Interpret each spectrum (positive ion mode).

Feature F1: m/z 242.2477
strong (>30%): 242.247 [C15H32NO+ precursor]
medium (5-30%): 57.070 [C4H9+] 88.076 [C4H10NO+] 102.091 [C5H12NO+] 71.086 [C5H11+] 224.870
weak (<5%): 74.061 [C3H8NO+] 116.107 [C6H14NO+] 60.045 [C2H6NO+] 85.102 [C6H13+] 69.070 [C5H9+] 141.975
Assignment: Ion C15H32NO+, likely [M+H]+ of C15H31NO; structure open. tR 6.0 min.
Chance of each structure for C15H31NO [M+H]+: Pentadecanamide, CCCCCCCCCCCCCCC(N)=O: 21%; N-tridecylacetamide, CCCCCCCCCCCCCNC(C)=O: 6%; other: 73%

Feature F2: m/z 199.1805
strong (>30%): 74.097 [C4H12N+]
medium (5-30%): 100.076 [C5H10NO+ loss of C6H13N] 199.180 [C11H23N2O+ precursor] 72.045 [C3H6NO+]
weak (<5%): 83.086 [C6H11+] 130.151 130.047 109.958
Assignment: Ion C11H23N2O+, likely [M+H]+ of C11H22N2O; structure open. Class: Organic carbonic acids and derivatives. tR 6.4 min.
Chance of each structure for C11H22N2O [M+H]+: 3-cyclohexyl-1,1-diethylurea, CCN(CC)C(=O)NC1CCCCC1: 20%; other: 80%

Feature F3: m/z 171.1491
strong (>30%): 89.071 [C3H9N2O+ loss of C6H10] 72.045 [C3H6NO+ loss of C6H13N] 171.149 [C9H19N2O+ precursor] 100.112 [C6H14N+ loss of C3H5NO] 83.086 [C6H11+ loss of C3H8N2O]
medium (5-30%): 55.055 [C4H7+] 57.071 [C4H9+] 72.081 [C4H10N+ loss of C5H9NO] 128.143 [C8H18N+ loss of HNCO]
weak (<5%): 126.091
Assignment: Ion C9H19N2O+, likely [M+H]+ of C9H18N2O; structure open. tR 6.0 min.

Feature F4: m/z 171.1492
strong (>30%): 89.071 [C3H9N2O+ loss of C6H10] 72.045 [C3H6NO+ loss of C6H13N] 171.149 [C9H19N2O+ precursor] 100.112 [C6H14N+ loss of C3H5NO]
medium (5-30%): 83.086 [C6H11+ loss of C3H8N2O] 55.055 [C4H7+] 128.143 [C8H18N+ loss of HNCO] 62.983
Assignment: Ion C9H19N2O+, likely [M+H]+ of C9H18N2O; structure open. tR 6.3 min.

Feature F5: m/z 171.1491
strong (>30%): 89.071 [C3H9N2O+ loss of C6H10] 72.045 [C3H6NO+ loss of C6H13N] 171.149 [C9H19N2O+ precursor] 100.112 [C6H14N+ loss of C3H5NO]
medium (5-30%): 83.086 [C6H11+ loss of C3H8N2O] 55.055 [C4H7+]
weak (<5%): 57.071 [C4H9+] 72.081 [C4H10N+ loss of C5H9NO] 102.850 123.014
Assignment: Ion C9H19N2O+, likely [M+H]+ of C9H18N2O; structure open. tR 6.1 min.

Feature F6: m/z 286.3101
strong (>30%): 57.071 [C4H9+] 286.310 [C18H40NO+ precursor] 71.086 [C5H11+] 218.916 85.102 [C6H13+]
medium (5-30%): 69.071 [C5H9+]
weak (<5%): 78.048
Assignment: The ion is C18H40NO+. tR 6.1 min.

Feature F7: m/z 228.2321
strong (>30%): 228.232 [C14H30NO+ precursor]
medium (5-30%): 88.076 [C4H10NO+] 57.071 [C4H9+] 102.092 [C5H12NO+]
weak (<5%): 218.041 74.061 [C3H8NO+] 71.086 [C5H11+] 116.107 [C6H14NO+] 85.102 [C6H13+] 69.070 [C5H9+] 95.086 [C7H11+] 71.050 [C4H7O+] 90.977 83.086 [C6H11+] 55.055 [C4H7+] 144.139 [C8H18NO+ loss of C6H12] 218.067 114.091 [C6H12NO+] 97.101 [C7H13+] 130.122 100.076 93.070 186.183 91.980
Assignment: Tetradecanamide, CCCCCCCCCCCCCC(N)=O or a close isomer (C14H29NO, [M+H]+). Class: Fatty Acyls. tR 5.9 min.
Chance of each structure for C14H29NO [M+H]+: Tetradecanamide, CCCCCCCCCCCCCC(N)=O: 92%; other: 8%

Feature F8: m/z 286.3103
strong (>30%): 57.071 [C4H9+] 71.086 [C5H11+] 286.310 [C18H40NO+ precursor] 217.907 85.102 [C6H13+]
Assignment: The ion is C18H40NO+. tR 6.2 min.

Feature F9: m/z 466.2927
strong (>30%): 325.273 [C20H37O3+]
medium (5-30%): 69.070 [C5H9+] 83.086 [C6H11+] 81.070 [C6H9+] 95.086 [C7H11+] 57.070 [C4H9+] 67.055 [C5H7+] 121.101 [C9H13+] 55.055 [C4H7+] 62.061 [C2H8NO+] 71.086 [C5H11+] 109.101 [C8H13+] 97.101 [C7H13+] 57.034 [C3H5O+] 294.281 93.070 [C7H9+] 52.993 233.227 [C17H29+]
Assignment: Level 3: LPE 17:1 | C22H44NO7P | [M+H]+. The chain is known only by its carbons and double bonds. tR 5.8 min.

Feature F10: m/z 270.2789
strong (>30%): 270.279 [C17H36NO+ precursor] 57.071 [C4H9+]
medium (5-30%): 71.086 [C5H11+] 85.102 [C6H13+] 219.833
weak (<5%): 135.003 69.070 [C5H9+]
Assignment: The ion is C17H36NO+. tR 6.4 min.

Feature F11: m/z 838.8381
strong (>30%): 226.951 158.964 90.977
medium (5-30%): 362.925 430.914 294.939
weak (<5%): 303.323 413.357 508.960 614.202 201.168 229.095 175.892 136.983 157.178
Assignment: No annotation. tR 6.4 min.

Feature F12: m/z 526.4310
strong (>30%): 89.060 218.222 133.086
medium (5-30%): 327.201 [C14H31O8+] 74.097 303.314 303.345 80.948
weak (<5%): 152.092 [C5H14NO4+] 51.926 57.070 [C4H9+]
Assignment: Ion C27H60NO8+, likely [M+NH4]+ of C27H56O8; structure open. Class: Organooxygen compounds. tR 6.1 min.
Chance of each structure for C27H56O8 [M+NH4]+: CCCCCCCCCCCCCOCCOCCOCCOCCOCCOCCOCCO: 30%; CC(C)CCCCCCCCCCOCCOCCOCCOCCOCCOCCOCCO: 7%; CCCCCCCCCCCC(C)OCCOCCOCCOCCOCCOCCOCCO (in silico): 4%; other: 59%

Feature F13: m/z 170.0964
strong (>30%): 170.096 [C12H12N+ precursor]
medium (5-30%): 92.050 [C6H6N+ loss of C6H6] 93.058 [C6H7N+•]
weak (<5%): 114.127
Assignment: The ion is C12H12N+. Class: Benzene and substituted derivatives. tR 6.4 min.

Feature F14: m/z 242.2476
strong (>30%): 242.247 [C15H32NO+ precursor] 57.071 [C4H9+]
medium (5-30%): 71.086 [C5H11+] 85.102 [C6H13+] 217.995
weak (<5%): 217.968 69.071 60.045 88.076 55.055 150.026
Assignment: The ion is C15H32NO+. tR 6.1 min.

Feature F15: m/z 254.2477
strong (>30%): 72.045 [C3H6NO+] 254.247 [C16H32NO+ precursor]
medium (5-30%): 82.065 [C5H8N+] 55.055 [C4H7+] 69.070 [C5H9+] 83.086 [C6H11+] 185.889 68.050 [C4H6N+] 57.070 [C4H9+] 81.070 [C6H9+] 108.044 56.050 [C3H6N+] 110.096 [C7H12N+] 96.081 [C6H10N+]
weak (<5%): 155.870 71.086 [C5H11+] 70.065 [C4H8N+]
Assignment: Level 3: related to the [M+H]+ ion of pentadec-2-enal oxime, CCCCCCCCCCCCC=CC=NO, with +CH2 (+14.0157 Da). 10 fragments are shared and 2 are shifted. Likely C16H31NO, observed as [M+H]+. Reads as one more CH2 (methylated form or homolog). Treat the relationship as a lead only. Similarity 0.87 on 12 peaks. tR 6.4 min.

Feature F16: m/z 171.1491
strong (>30%): 89.071 [C3H9N2O+ loss of C6H10] 72.045 [C3H6NO+ loss of C6H13N] 171.149 [C9H19N2O+ precursor] 100.112 [C6H14N+ loss of C3H5NO]
medium (5-30%): 83.086 [C6H11+ loss of C3H8N2O] 55.055 [C4H7+] 142.869 93.101
Assignment: Ion C9H19N2O+, likely [M+H]+ of C9H18N2O; structure open. tR 6.4 min.

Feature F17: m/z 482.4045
strong (>30%): 89.060 133.086
medium (5-30%): 283.173 177.112 272.294 [C17H38NO+]
weak (<5%): 57.070 [C4H9+]
Assignment: Ion C25H56NO7+, likely [M+NH4]+ of C25H52O7; structure open. Class: Organooxygen compounds. tR 6.1 min.
Chance of each structure for C25H52O7 [M+NH4]+: CCCCCCCCCCCCCOCCOCCOCCOCCOCCOCCO: 28%; CCCCCCCCCCCC(C)OCCOCCOCCOCCOCCOCCO (in silico): 6%; other: 66%

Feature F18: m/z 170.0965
strong (>30%): 170.096 [C12H12N+ precursor]
medium (5-30%): 92.050 [C6H6N+ loss of C6H6] 93.058 [C6H7N+•]
weak (<5%): 114.128 77.039 [C6H5+ loss of C6H7N] 69.070 101.135
Assignment: The ion is C12H12N+. Class: Benzene and substituted derivatives. tR 6.3 min.

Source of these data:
Organism: Escherichia coli
Instrument: Q Exactive HF
Preparation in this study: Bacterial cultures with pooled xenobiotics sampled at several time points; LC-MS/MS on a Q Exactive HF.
Method: Q Exactive HF
Time: time point 5
Treatment: control (no xenobiotics)
Dataset: 20220524 ChemProp2 Xenobiotic Metabolism Experiment 2
Keywords: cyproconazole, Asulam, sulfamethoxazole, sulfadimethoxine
